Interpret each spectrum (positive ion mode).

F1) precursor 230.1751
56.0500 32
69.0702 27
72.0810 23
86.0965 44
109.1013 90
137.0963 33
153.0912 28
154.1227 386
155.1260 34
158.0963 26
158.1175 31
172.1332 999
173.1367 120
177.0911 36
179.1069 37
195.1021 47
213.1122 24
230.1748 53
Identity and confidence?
Likely formula C12H23NO3 ([M+H]+, ion C12H24NO3+). It comes off at 2.4 min.
Annotated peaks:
- m/z 86.0965 C5H12N+
- m/z 109.1013 C8H13+
- m/z 154.1227 C9H16NO+
- m/z 172.1332 C9H18NO2+
- m/z 230.1748 C12H24NO3+ precursor

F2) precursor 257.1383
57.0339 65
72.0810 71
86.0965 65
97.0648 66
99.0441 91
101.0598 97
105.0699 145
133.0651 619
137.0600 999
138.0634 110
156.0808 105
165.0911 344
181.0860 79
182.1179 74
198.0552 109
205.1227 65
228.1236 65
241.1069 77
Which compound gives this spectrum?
Likely formula C13H20O5 ([M+H]+, ion C13H21O5+). It comes off at 2.4 min.
Annotated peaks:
- m/z 57.0339 C3H5O+
- m/z 97.0648 C6H9O+
- m/z 99.0441 C5H7O2+
- m/z 101.0598 C5H9O2+
- m/z 105.0699 C8H9+
- m/z 133.0651 C9H9O+
- m/z 137.0600 C8H9O2+
- m/z 165.0911 C10H13O2+
- m/z 181.0860 C10H13O3+
- m/z 241.1069 C12H17O5+
Structure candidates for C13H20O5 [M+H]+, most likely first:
- 0.17 2-[4-(3-Hydroxypropyl)-2-methoxyphenoxy]-1,3-propanediol, COc1cc(CCCO)ccc1OC(CO)CO
- 0.83 not listed

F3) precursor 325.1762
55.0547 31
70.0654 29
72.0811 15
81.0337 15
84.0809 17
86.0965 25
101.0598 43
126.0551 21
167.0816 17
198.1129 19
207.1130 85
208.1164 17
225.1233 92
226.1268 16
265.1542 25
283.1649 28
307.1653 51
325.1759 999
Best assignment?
Ion formula probably C16H25N2O5+. It comes off at 2.3 min.
Annotated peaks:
- m/z 55.0547 C4H7+
- m/z 70.0654 C4H8N+
- m/z 72.0811 C4H10N+
- m/z 81.0337 C5H5O+
- m/z 84.0809 C5H10N+
- m/z 86.0965 C5H12N+
- m/z 101.0598 C5H9O2+
- m/z 126.0551 C6H8NO2+
- m/z 167.0816 C8H11N2O2+
- m/z 198.1129 C10H16NO3+
- m/z 207.1130 C11H15N2O2+
- m/z 225.1233 C11H17N2O3+
- m/z 265.1542 C14H21N2O3+
- m/z 283.1649 C14H23N2O4+
- m/z 307.1653 C16H23N2O4+
- m/z 325.1759 C16H25N2O5+ precursor

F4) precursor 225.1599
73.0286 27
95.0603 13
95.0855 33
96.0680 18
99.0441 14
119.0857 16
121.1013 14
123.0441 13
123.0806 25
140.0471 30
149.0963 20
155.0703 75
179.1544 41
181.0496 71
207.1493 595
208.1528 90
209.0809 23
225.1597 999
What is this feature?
Likely formula C12H20N2O2 ([M+H]+, ion C12H21N2O2+). It comes off at 2.4 min.
Annotated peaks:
- m/z 73.0286 C3H5O2+
- m/z 95.0855 C7H11+
- m/z 123.0806 C8H11O+
- m/z 179.1544 C11H19N2+
- m/z 207.1493 C12H19N2O+
- m/z 225.1597 C12H21N2O2+ precursor

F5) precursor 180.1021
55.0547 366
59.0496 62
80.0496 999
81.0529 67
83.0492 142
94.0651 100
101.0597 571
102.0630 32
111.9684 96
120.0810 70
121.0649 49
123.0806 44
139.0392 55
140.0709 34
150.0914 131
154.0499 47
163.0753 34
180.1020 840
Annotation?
Composition C10H14NO2+; not identified further. It comes off at 2.3 min.
Annotated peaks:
- m/z 55.0547 C4H7+
- m/z 59.0496 C3H7O+
- m/z 80.0496 C5H6N+
- m/z 83.0492 C5H7O+
- m/z 94.0651 C6H8N+
- m/z 101.0597 C5H9O2+
- m/z 120.0810 C8H10N+
- m/z 121.0649 C8H9O+
- m/z 123.0806 C8H11O+
- m/z 150.0914 C9H12NO+
- m/z 180.1020 C10H14NO2+ precursor
Structure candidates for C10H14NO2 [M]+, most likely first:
- 0.17 carboxybutylpyridinium, O=C(O)CCCC[n+]1ccccc1
- 0.83 not listed

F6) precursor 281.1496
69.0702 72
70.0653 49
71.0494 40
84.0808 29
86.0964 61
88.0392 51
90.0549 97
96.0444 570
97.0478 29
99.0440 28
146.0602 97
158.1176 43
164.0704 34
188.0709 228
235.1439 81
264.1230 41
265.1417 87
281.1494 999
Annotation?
Likely formula C14H20N2O4 ([M+H]+, ion C14H21N2O4+). It comes off at 2.3 min.
Annotated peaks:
- m/z 69.0702 C5H9+
- m/z 70.0653 C4H8N+
- m/z 71.0494 C4H7O+
- m/z 84.0808 C5H10N+
- m/z 86.0964 C5H12N+
- m/z 88.0392 C3H6NO2+
- m/z 90.0549 C3H8NO2+
- m/z 96.0444 C5H6NO+
- m/z 99.0440 C5H7O2+
- m/z 146.0602 C9H8NO+
- m/z 158.1176 C8H16NO2+
- m/z 164.0704 C9H10NO2+
- m/z 188.0709 C11H10NO2+
- m/z 235.1439 C13H19N2O2+
- m/z 264.1230 C14H18NO4+
- m/z 281.1494 C14H21N2O4+ precursor
Structure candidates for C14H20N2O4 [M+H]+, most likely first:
- 0.19 3-methyl-2-(2-pyridin-3-yloxypropanoylamino)pentanoic acid, CCC(C)C(NC(=O)C(C)Oc1cccnc1)C(=O)O
- 0.81 not listed

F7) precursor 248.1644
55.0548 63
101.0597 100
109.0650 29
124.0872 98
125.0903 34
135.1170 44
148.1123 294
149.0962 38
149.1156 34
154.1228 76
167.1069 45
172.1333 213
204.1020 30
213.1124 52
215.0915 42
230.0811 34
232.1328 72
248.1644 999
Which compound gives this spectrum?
Composition C15H22NO2+; not identified further. It comes off at 2.4 min.
Annotated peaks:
- m/z 55.0548 C4H7+
- m/z 101.0597 C5H9O2+
- m/z 109.0650 C7H9O+
- m/z 135.1170 C10H15+
- m/z 148.1123 C10H14N+
- m/z 149.0962 C10H13O+
- m/z 154.1228 C9H16NO+
- m/z 167.1069 C10H15O2+
- m/z 172.1333 C9H18NO2+
- m/z 204.1020 C12H14NO2+
- m/z 232.1328 C14H18NO2+
- m/z 248.1644 C15H22NO2+ precursor

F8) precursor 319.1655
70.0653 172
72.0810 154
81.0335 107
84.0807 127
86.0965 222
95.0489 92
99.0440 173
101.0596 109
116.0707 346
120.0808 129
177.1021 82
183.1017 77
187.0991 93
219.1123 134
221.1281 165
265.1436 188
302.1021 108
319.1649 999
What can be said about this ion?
Ion formula probably C17H23N2O4+. It comes off at 2.3 min.
Annotated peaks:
- m/z 70.0653 C4H8N+
- m/z 72.0810 C4H10N+
- m/z 81.0335 C5H5O+
- m/z 84.0807 C5H10N+
- m/z 86.0965 C5H12N+
- m/z 95.0489 C6H7O+
- m/z 99.0440 C5H7O2+
- m/z 101.0596 C5H9O2+
- m/z 116.0707 C5H10NO2+
- m/z 120.0808 C8H10N+
- m/z 177.1021 C10H13N2O+
- m/z 183.1017 C10H15O3+
- m/z 187.0991 C12H13NO+•
- m/z 219.1123 C12H15N2O2+
- m/z 221.1281 C12H17N2O2+
- m/z 265.1436 C15H21O4+
- m/z 319.1649 C17H23N2O4+ precursor

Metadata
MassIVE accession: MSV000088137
